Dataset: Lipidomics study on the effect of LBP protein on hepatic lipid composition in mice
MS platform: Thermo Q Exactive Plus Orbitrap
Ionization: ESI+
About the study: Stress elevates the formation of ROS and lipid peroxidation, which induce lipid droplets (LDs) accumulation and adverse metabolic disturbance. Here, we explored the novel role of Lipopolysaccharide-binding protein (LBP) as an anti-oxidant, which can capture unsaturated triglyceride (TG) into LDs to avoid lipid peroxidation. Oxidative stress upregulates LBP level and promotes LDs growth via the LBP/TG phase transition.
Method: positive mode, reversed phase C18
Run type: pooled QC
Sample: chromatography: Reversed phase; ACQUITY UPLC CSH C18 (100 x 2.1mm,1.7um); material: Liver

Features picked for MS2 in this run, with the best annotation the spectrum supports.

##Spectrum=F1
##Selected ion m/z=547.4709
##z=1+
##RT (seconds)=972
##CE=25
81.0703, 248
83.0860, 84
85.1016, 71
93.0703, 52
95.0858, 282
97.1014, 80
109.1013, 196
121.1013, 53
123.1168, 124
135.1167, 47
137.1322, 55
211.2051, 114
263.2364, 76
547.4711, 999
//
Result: Composition C35H63O4+; not identified further. Likely class: Glycerolipids.
Assigned peaks: 81.0703 C6H9+; 83.0860 C6H11+; 85.1016 C6H13+; 93.0703 C7H9+; 95.0858 C7H11+; 97.1014 C7H13+; 109.1013 C8H13+; 121.1013 C9H13+; 123.1168 C9H15+; 135.1167 C10H15+; 137.1322 C10H17+; 211.2051 C14H27O+; 263.2364 C18H31O+; 547.4711 precursor

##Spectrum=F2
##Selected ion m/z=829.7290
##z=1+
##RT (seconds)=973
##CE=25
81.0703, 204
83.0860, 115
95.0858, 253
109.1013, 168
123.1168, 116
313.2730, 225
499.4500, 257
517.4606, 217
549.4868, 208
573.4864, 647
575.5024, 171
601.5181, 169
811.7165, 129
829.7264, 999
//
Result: Ion C53H97O6+, likely [M+H]+ of C53H96O6; structure open. Likely class: Glycerolipids.
Assigned peaks: 81.0703 C6H9+; 83.0860 C6H11+; 95.0858 C7H11+; 109.1013 C8H13+; 123.1168 C9H15+; 313.2730 C19H37O3+; 499.4500 C34H59O2+; 517.4606 C34H61O3+; 549.4868 C35H65O4+; 573.4864 C37H65O4+; 575.5024 C37H67O4+; 601.5181 C39H69O4+; 811.7165 C53H95O5+; 829.7264 precursor

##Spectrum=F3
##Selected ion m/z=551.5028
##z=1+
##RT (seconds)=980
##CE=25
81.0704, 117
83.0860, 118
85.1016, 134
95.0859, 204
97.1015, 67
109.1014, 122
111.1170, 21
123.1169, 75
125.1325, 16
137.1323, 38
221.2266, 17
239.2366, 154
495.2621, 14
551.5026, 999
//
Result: Composition C35H67O4+; not identified further. Likely class: Glycerolipids.
Assigned peaks: 81.0704 C6H9+; 83.0860 C6H11+; 85.1016 C6H13+; 95.0859 C7H11+; 97.1015 C7H13+; 109.1014 C8H13+; 111.1170 C8H15+; 123.1169 C9H15+; 125.1325 C9H17+; 137.1323 C10H17+; 221.2266 C16H29+; 239.2366 C16H31O+; 551.5026 precursor

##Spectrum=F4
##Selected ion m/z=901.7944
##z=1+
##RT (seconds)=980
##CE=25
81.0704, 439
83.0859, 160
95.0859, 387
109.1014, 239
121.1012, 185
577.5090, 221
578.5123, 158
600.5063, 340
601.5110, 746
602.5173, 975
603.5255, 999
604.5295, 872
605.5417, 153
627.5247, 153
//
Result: Composition C56H105N2O6+; not identified further. Another ion of the same compound would help confirm this.
Assigned peaks: 81.0704 C6H9+; 83.0859 C6H11+; 95.0859 C7H11+; 109.1014 C8H13+; 121.1012 C9H13+; 577.5090 C36H67NO4+•; 602.5173 C38H68NO4+; 603.5255 C38H69NO4+•; 604.5295 C38H70NO4+; 627.5247 C40H69NO4+•

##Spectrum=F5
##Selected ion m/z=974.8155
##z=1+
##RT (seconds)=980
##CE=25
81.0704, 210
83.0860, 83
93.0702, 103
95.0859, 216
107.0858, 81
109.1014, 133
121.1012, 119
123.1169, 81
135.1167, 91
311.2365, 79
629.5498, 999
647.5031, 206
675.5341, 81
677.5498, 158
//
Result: [M+NH4]+ of TG 60:9, C63H104O6 (rule-based lipid annotation).
Assigned peaks: 81.0704 C6H9+; 83.0860 C6H11+; 93.0702 C7H9+; 95.0859 C7H11+; 107.0858 C8H11+; 109.1014 C8H13+; 121.1012 C9H13+; 123.1169 C9H15+; 135.1167 C10H15+; 311.2365 C22H31O+; 629.5498 C41H73O4+; 647.5031 C43H67O4+; 675.5341 C45H71O4+; 677.5498 C45H73O4+

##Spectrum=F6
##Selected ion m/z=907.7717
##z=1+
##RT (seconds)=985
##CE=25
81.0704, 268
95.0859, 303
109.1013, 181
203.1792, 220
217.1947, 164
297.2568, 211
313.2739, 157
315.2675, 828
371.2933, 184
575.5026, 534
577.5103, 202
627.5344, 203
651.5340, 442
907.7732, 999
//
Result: Ion C59H103O6+, likely [M+H]+ of C59H102O6; structure open.
Assigned peaks: 81.0704 C6H9+; 95.0859 C7H11+; 109.1013 C8H13+; 203.1792 C15H23+; 217.1947 C16H25+; 313.2739 C19H37O3+; 315.2675 C22H35O+; 575.5026 C37H67O4+; 627.5344 C41H71O4+; 651.5340 C43H71O4+; 907.7732 precursor

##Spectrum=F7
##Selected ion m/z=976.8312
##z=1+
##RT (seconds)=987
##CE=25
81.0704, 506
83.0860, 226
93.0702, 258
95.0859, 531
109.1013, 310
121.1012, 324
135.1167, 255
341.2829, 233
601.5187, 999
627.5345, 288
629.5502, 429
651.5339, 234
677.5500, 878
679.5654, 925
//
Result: triacylglycerol; TG 60:8; C63H106O6; [M+NH4]+. Sum composition; the individual chains are not resolved.
Assigned peaks: 81.0704 C6H9+; 83.0860 C6H11+; 93.0702 C7H9+; 95.0859 C7H11+; 109.1013 C8H13+; 121.1012 C9H13+; 135.1167 C10H15+; 601.5187 C39H69O4+; 627.5345 C41H71O4+; 629.5502 C41H73O4+; 651.5339 C43H71O4+; 677.5500 C45H73O4+; 679.5654 C45H75O4+

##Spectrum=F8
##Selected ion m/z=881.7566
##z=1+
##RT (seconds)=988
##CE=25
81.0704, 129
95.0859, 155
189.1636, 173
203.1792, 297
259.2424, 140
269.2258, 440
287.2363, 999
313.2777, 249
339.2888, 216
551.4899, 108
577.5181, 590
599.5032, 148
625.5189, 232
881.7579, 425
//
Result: Best ion formula, uncertain: C57H101O6+.
Assigned peaks: 81.0704 C6H9+; 95.0859 C7H11+; 189.1636 C14H21+; 203.1792 C15H23+; 259.2424 C19H31+; 269.2258 C20H29+; 287.2363 C20H31O+; 339.2888 C21H39O3+; 577.5181 C37H69O4+; 599.5032 C39H67O4+; 625.5189 C41H69O4+; 881.7579 precursor

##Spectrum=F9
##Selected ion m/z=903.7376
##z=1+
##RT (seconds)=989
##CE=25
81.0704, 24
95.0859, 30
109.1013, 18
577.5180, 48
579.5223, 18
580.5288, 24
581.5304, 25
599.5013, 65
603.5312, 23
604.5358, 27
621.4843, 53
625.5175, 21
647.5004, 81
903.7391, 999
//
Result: Ion C57H100NaO6+, likely [M+Na]+ of C57H100O6; structure open.
Assigned peaks: 81.0704 C6H9+; 95.0859 C7H11+; 109.1013 C8H13+; 599.5013 C37H68NaO4+; 603.5312 C37H72NaO4+; 621.4843 C39H66NaO4+; 647.5004 C41H68NaO4+; 903.7391 precursor

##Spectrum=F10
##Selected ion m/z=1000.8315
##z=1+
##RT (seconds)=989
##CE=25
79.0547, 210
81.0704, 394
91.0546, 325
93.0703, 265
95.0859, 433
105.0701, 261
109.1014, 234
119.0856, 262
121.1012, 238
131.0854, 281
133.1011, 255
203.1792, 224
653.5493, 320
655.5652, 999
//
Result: triacylglycerol; TG 62:10; C65H106O6; [M+NH4]+. Sum composition; the individual chains are not resolved.
Assigned peaks: 79.0547 C6H7+; 81.0704 C6H9+; 91.0546 C7H7+; 93.0703 C7H9+; 95.0859 C7H11+; 105.0701 C8H9+; 109.1014 C8H13+; 119.0856 C9H11+; 121.1012 C9H13+; 131.0854 C10H11+; 133.1011 C10H13+; 203.1792 C15H23+; 653.5493 C43H73O4+; 655.5652 C43H75O4+

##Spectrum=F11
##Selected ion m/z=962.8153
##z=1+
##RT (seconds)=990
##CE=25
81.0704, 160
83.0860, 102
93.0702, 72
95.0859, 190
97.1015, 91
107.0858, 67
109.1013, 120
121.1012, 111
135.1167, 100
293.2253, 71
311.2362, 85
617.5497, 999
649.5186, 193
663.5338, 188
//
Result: triacylglycerol; TG 59:8; C62H104O6; [M+NH4]+. Sum composition; the individual chains are not resolved.
Assigned peaks: 81.0704 C6H9+; 83.0860 C6H11+; 93.0702 C7H9+; 95.0859 C7H11+; 97.1015 C7H13+; 107.0858 C8H11+; 109.1013 C8H13+; 121.1012 C9H13+; 135.1167 C10H15+; 311.2362 C22H31O+; 617.5497 C40H73O4+; 649.5186 C43H69O4+; 663.5338 C44H71O4+

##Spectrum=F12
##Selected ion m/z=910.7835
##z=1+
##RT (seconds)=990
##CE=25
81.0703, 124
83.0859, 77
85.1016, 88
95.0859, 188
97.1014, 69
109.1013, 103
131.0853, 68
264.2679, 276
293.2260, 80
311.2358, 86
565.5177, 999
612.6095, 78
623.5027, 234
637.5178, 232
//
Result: Composition C58H104NO6+; not identified further.
Assigned peaks: 81.0703 C6H9+; 83.0859 C6H11+; 85.1016 C6H13+; 95.0859 C7H11+; 97.1014 C7H13+; 109.1013 C8H13+; 131.0853 C10H11+; 264.2679 C18H34N+; 293.2260 C22H29+; 565.5177 C36H69O4+; 612.6095 C42H78NO+; 623.5027 C41H67O4+; 637.5178 C42H69O4+

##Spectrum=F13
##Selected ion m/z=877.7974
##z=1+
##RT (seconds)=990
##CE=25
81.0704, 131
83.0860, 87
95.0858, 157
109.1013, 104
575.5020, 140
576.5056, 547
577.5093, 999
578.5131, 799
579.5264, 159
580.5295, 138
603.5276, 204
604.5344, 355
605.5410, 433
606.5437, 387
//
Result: Composition C54H105N2O6+; not identified further. Another ion of the same compound would help confirm this.
Assigned peaks: 81.0704 C6H9+; 83.0860 C6H11+; 95.0858 C7H11+; 109.1013 C8H13+; 577.5093 C36H67NO4+•; 578.5131 C36H68NO4+; 580.5295 C36H70NO4+; 605.5410 C38H71NO4+•

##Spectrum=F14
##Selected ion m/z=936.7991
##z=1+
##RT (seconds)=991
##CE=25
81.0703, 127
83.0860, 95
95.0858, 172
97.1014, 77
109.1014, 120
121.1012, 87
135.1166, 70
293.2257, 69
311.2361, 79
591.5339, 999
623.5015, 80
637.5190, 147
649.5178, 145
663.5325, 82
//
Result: triacylglycerol; TG 57:7; C60H102O6; [M+NH4]+. Only the total of carbons and double bonds is known.
Assigned peaks: 81.0703 C6H9+; 83.0860 C6H11+; 95.0858 C7H11+; 97.1014 C7H13+; 109.1014 C8H13+; 121.1012 C9H13+; 135.1166 C10H15+; 293.2257 C22H29+; 311.2361 C22H31O+; 591.5339 C38H71O4+; 637.5190 C42H69O4+; 649.5178 C43H69O4+

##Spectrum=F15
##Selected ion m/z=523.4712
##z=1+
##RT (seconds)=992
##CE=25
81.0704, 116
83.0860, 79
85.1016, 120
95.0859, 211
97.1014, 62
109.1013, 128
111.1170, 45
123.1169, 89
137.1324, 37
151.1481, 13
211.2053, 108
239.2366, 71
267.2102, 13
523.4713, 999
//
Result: Best ion formula, uncertain: C33H63O4+.
Assigned peaks: 81.0704 C6H9+; 83.0860 C6H11+; 85.1016 C6H13+; 95.0859 C7H11+; 97.1014 C7H13+; 109.1013 C8H13+; 111.1170 C8H15+; 123.1169 C9H15+; 137.1324 C10H17+; 151.1481 C11H19+; 211.2053 C14H27O+; 239.2366 C16H31O+; 267.2102 C20H27+; 523.4713 precursor

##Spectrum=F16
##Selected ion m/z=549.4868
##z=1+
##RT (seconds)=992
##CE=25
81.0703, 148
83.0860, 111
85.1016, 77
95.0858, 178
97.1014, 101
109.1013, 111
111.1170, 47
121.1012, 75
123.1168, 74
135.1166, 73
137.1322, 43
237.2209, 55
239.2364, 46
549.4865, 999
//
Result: Composition C35H65O4+; not identified further.
Assigned peaks: 81.0703 C6H9+; 83.0860 C6H11+; 85.1016 C6H13+; 95.0858 C7H11+; 97.1014 C7H13+; 109.1013 C8H13+; 111.1170 C8H15+; 121.1012 C9H13+; 123.1168 C9H15+; 135.1166 C10H15+; 137.1322 C10H17+; 237.2209 C16H29O+; 239.2364 C16H31O+; 549.4865 precursor

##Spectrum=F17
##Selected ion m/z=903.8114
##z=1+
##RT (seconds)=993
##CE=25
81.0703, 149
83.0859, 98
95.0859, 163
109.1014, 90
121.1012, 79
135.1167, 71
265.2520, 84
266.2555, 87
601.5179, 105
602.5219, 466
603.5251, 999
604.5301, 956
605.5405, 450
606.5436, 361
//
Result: Composition C56H107N2O6+; not identified further. Another ion of the same compound would help confirm this.
Assigned peaks: 81.0703 C6H9+; 83.0859 C6H11+; 95.0859 C7H11+; 109.1014 C8H13+; 121.1012 C9H13+; 135.1167 C10H15+; 265.2520 C18H33O+; 603.5251 C38H69NO4+•; 604.5301 C38H70NO4+; 605.5405 C38H71NO4+•

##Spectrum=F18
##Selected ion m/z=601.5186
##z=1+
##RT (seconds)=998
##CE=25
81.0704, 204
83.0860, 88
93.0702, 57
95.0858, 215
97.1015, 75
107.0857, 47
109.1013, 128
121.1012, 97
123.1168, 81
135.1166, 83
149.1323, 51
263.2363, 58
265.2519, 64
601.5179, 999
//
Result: Composition C39H69O4+; not identified further. Likely class: Glycerolipids.
Assigned peaks: 81.0704 C6H9+; 83.0860 C6H11+; 93.0702 C7H9+; 95.0858 C7H11+; 97.1015 C7H13+; 107.0857 C8H11+; 109.1013 C8H13+; 121.1012 C9H13+; 123.1168 C9H15+; 135.1166 C10H15+; 149.1323 C11H17+; 263.2363 C18H31O+; 265.2519 C18H33O+; 601.5179 precursor

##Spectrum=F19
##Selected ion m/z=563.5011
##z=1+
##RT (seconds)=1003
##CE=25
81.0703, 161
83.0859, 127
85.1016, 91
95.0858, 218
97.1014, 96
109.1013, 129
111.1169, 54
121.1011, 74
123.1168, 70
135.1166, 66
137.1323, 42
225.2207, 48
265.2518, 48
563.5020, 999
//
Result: Ion C36H67O4+, likely [M+H-H2O]+ of C36H68O5; structure open. Likely class: Glycerolipids.
Assigned peaks: 81.0703 C6H9+; 83.0859 C6H11+; 85.1016 C6H13+; 95.0858 C7H11+; 97.1014 C7H13+; 109.1013 C8H13+; 111.1169 C8H15+; 121.1011 C9H13+; 123.1168 C9H15+; 135.1166 C10H15+; 137.1323 C10H17+; 225.2207 C15H29O+; 563.5020 precursor

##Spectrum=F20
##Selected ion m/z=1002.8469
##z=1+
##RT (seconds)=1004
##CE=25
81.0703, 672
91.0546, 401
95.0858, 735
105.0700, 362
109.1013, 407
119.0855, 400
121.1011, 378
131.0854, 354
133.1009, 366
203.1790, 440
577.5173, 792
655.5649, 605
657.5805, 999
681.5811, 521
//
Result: Ion C65H112NO6+, likely [M+NH4]+ of C65H108O6; structure open. Likely class: Glycerolipids.
Assigned peaks: 81.0703 C6H9+; 91.0546 C7H7+; 95.0858 C7H11+; 105.0700 C8H9+; 109.1013 C8H13+; 119.0855 C9H11+; 121.1011 C9H13+; 131.0854 C10H11+; 133.1009 C10H13+; 203.1790 C15H23+; 655.5649 C43H75O4+; 657.5805 C43H77O4+; 681.5811 C45H77O4+

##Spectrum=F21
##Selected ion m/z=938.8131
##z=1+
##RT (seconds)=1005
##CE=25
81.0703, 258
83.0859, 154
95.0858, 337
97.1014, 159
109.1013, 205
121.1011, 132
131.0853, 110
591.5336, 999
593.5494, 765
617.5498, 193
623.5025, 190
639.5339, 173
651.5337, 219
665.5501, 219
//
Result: Ion C60H108NO6+, likely [M+NH4]+ of C60H104O6; structure open. Likely class: Glycerolipids.
Assigned peaks: 81.0703 C6H9+; 83.0859 C6H11+; 95.0858 C7H11+; 97.1014 C7H13+; 109.1013 C8H13+; 121.1011 C9H13+; 131.0853 C10H11+; 591.5336 C38H71O4+; 593.5494 C38H73O4+; 617.5498 C40H73O4+; 623.5025 C41H67O4+; 639.5339 C42H71O4+; 651.5337 C43H71O4+; 665.5501 C44H73O4+

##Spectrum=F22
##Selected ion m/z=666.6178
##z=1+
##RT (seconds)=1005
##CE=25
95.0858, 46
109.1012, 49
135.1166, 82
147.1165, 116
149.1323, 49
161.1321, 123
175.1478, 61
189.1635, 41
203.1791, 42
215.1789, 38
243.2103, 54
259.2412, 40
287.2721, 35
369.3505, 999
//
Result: [M+NH4]+ of CE 18:2, C45H76O2 (rule-based lipid annotation).
Assigned peaks: 95.0858 C7H11+; 109.1012 C8H13+; 135.1166 C10H15+; 147.1165 C11H15+; 149.1323 C11H17+; 161.1321 C12H17+; 175.1478 C13H19+; 189.1635 C14H21+; 203.1791 C15H23+; 243.2103 C18H27+

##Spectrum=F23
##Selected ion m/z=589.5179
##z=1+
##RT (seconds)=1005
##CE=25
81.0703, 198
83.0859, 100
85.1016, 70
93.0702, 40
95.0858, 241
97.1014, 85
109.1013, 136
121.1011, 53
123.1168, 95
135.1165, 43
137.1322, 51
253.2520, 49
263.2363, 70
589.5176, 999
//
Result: Composition C38H69O4+; not identified further. Likely class: Glycerolipids.
Assigned peaks: 81.0703 C6H9+; 83.0859 C6H11+; 85.1016 C6H13+; 93.0702 C7H9+; 95.0858 C7H11+; 97.1014 C7H13+; 109.1013 C8H13+; 121.1011 C9H13+; 123.1168 C9H15+; 135.1165 C10H15+; 137.1322 C10H17+; 253.2520 C17H33O+; 263.2363 C18H31O+; 589.5176 precursor

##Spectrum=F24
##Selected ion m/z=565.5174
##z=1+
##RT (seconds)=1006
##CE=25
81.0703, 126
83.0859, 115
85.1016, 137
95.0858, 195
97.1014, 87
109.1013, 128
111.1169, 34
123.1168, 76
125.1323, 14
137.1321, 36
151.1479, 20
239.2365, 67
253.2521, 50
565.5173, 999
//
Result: Composition C36H69O4+; not identified further. Likely class: Glycerolipids.
Assigned peaks: 81.0703 C6H9+; 83.0859 C6H11+; 85.1016 C6H13+; 95.0858 C7H11+; 97.1014 C7H13+; 109.1013 C8H13+; 111.1169 C8H15+; 123.1168 C9H15+; 125.1323 C9H17+; 137.1321 C10H17+; 151.1479 C11H19+; 239.2365 C16H31O+; 253.2521 C17H33O+; 565.5173 precursor

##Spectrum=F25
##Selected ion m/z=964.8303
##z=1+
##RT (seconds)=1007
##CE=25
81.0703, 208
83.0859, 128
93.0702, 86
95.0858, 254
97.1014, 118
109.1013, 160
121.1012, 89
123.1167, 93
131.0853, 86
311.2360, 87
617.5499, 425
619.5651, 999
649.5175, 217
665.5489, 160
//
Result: Level 3: TG 59:7 | C62H106O6 | [M+NH4]+.
Assigned peaks: 81.0703 C6H9+; 83.0859 C6H11+; 93.0702 C7H9+; 95.0858 C7H11+; 97.1014 C7H13+; 109.1013 C8H13+; 121.1012 C9H13+; 123.1167 C9H15+; 131.0853 C10H11+; 617.5499 C40H73O4+; 619.5651 C40H75O4+; 649.5175 C43H69O4+; 665.5489 C44H73O4+

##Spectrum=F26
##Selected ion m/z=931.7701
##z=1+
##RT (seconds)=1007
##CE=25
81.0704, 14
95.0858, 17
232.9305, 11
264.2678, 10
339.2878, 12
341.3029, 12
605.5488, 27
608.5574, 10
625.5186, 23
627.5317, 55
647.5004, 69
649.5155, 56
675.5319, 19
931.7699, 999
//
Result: Ion C59H104NaO6+, likely [M+Na]+ of C59H104O6; structure open. Likely class: Glycerolipids.
Assigned peaks: 81.0704 C6H9+; 95.0858 C7H11+; 339.2878 C19H40NaO3+; 627.5317 C39H72NaO4+; 647.5004 C41H68NaO4+; 649.5155 C41H70NaO4+; 675.5319 C43H72NaO4+; 931.7699 precursor

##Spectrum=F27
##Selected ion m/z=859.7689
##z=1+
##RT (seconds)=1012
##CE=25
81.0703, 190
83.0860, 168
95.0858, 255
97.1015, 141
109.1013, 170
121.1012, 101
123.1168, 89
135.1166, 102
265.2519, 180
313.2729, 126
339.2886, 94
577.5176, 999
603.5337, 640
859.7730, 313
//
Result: Ion C55H103O6+, likely [M+H]+ of C55H102O6; structure open.
Assigned peaks: 81.0703 C6H9+; 83.0860 C6H11+; 95.0858 C7H11+; 97.1015 C7H13+; 109.1013 C8H13+; 121.1012 C9H13+; 123.1168 C9H15+; 135.1166 C10H15+; 265.2519 C18H33O+; 313.2729 C19H37O3+; 339.2886 C21H39O3+; 577.5176 C37H69O4+; 603.5337 C39H71O4+; 859.7730 precursor

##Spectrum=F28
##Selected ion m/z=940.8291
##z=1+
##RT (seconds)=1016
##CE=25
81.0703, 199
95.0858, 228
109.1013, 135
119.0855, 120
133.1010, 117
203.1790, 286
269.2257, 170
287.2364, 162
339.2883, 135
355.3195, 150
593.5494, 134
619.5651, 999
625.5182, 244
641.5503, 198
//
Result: Lipid: TG 57:5 (C60H106O6, [M+NH4]+).
Assigned peaks: 81.0703 C6H9+; 95.0858 C7H11+; 109.1013 C8H13+; 119.0855 C9H11+; 133.1010 C10H13+; 203.1790 C15H23+; 269.2257 C20H29+; 287.2364 C20H31O+; 593.5494 C38H73O4+; 619.5651 C40H75O4+; 625.5182 C41H69O4+; 641.5503 C42H73O4+

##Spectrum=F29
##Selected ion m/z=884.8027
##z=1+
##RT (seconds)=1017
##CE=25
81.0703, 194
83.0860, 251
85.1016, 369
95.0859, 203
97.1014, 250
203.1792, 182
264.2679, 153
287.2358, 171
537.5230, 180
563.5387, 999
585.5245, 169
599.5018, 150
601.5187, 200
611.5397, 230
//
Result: Best ion formula, uncertain: C57H106NO5+.
Assigned peaks: 81.0703 C6H9+; 83.0860 C6H11+; 85.1016 C6H13+; 95.0859 C7H11+; 97.1014 C7H13+; 203.1792 C15H23+; 264.2679 C18H34N+; 537.5230 C35H69O3+; 563.5387 C37H71O3+; 585.5245 C39H69O3+; 599.5018 C39H67O4+; 601.5187 C39H69O4+; 611.5397 C41H71O3+

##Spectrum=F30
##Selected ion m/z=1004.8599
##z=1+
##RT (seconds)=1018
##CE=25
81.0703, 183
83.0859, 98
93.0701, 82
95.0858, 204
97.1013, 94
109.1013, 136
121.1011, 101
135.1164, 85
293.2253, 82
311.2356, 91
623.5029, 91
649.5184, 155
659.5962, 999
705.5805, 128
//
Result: Level 3: TG 62:8 | C65H110O6 | [M+NH4]+. Sum composition; the individual chains are not resolved.
Assigned peaks: 81.0703 C6H9+; 83.0859 C6H11+; 93.0701 C7H9+; 95.0858 C7H11+; 97.1013 C7H13+; 109.1013 C8H13+; 121.1011 C9H13+; 135.1164 C10H15+; 623.5029 C41H67O4+; 649.5184 C43H69O4+; 659.5962 C43H79O4+; 705.5805 C47H77O4+

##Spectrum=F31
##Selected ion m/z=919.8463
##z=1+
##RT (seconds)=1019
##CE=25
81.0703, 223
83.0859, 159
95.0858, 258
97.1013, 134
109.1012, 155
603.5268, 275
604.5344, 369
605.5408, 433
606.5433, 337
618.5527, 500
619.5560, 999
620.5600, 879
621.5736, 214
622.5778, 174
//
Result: Composition C57H111N2O6+; not identified further. Another ion of the same compound would help confirm this.
Assigned peaks: 81.0703 C6H9+; 83.0859 C6H11+; 95.0858 C7H11+; 97.1013 C7H13+; 109.1012 C8H13+; 605.5408 C38H71NO4+•; 619.5560 C39H73NO4+•; 620.5600 C39H74NO4+; 622.5778 C39H76NO4+

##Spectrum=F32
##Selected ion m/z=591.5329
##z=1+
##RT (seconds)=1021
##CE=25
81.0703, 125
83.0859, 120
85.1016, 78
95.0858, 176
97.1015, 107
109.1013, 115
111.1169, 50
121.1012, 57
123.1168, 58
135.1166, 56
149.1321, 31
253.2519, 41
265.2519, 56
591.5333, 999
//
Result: Composition C38H71O4+; not identified further. Likely class: Glycerolipids.
Assigned peaks: 81.0703 C6H9+; 83.0859 C6H11+; 85.1016 C6H13+; 95.0858 C7H11+; 97.1015 C7H13+; 109.1013 C8H13+; 111.1169 C8H15+; 121.1012 C9H13+; 123.1168 C9H15+; 135.1166 C10H15+; 149.1321 C11H17+; 253.2519 C17H33O+; 265.2519 C18H33O+; 591.5333 precursor

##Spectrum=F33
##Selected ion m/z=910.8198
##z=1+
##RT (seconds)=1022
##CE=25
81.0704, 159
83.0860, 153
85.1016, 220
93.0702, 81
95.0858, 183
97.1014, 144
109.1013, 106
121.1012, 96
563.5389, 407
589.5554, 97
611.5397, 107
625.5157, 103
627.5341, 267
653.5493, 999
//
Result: Ion C59H108NO5+, likely [M+NH4]+ of C59H104O5; structure open. Likely class: Glycerolipids.
Assigned peaks: 81.0704 C6H9+; 83.0860 C6H11+; 85.1016 C6H13+; 93.0702 C7H9+; 95.0858 C7H11+; 97.1014 C7H13+; 109.1013 C8H13+; 121.1012 C9H13+; 563.5389 C37H71O3+; 589.5554 C39H73O3+; 611.5397 C41H71O3+; 627.5341 C41H71O4+; 653.5493 C43H73O4+
